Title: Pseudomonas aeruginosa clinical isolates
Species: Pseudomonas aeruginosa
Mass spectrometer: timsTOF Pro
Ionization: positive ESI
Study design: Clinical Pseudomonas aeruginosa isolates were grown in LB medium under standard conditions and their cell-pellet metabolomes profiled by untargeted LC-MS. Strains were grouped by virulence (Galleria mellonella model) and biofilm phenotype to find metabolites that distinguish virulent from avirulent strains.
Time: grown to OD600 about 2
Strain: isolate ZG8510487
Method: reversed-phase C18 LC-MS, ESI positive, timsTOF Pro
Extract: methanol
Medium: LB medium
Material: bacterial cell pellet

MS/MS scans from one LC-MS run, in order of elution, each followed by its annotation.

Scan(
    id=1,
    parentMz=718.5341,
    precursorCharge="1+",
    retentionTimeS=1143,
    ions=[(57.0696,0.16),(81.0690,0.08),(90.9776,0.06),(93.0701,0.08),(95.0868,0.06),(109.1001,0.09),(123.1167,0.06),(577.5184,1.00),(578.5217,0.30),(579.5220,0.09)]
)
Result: phosphatidylethanolamine; PE 34:1; C39H76NO8P; [M+H]+.
Annotated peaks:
57.0696 C4H9+
81.0690 C6H9+
93.0701 C7H9+
123.1167 C9H15+
577.5184 C37H69O4+ (C2H8NO4P lost)

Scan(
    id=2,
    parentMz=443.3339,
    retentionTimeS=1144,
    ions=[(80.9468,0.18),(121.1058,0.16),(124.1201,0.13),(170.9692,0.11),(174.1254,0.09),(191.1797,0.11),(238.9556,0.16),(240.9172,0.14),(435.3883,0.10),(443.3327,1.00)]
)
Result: No confident match or formula.

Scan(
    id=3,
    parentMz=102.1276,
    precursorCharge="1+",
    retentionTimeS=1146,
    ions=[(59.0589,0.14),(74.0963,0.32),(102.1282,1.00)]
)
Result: Ion C6H16N+, likely [M+H]+ of C6H15N; structure open. Estimated probability 0.96.
Annotated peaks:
74.0963 C4H12N+ (C2H4 lost)
102.1282 C6H16N+ precursor
Chance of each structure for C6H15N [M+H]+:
Triethylamine, CCN(CC)CC (0.15)
hexylamine, CCCCCCN (0.03)
other (0.82)
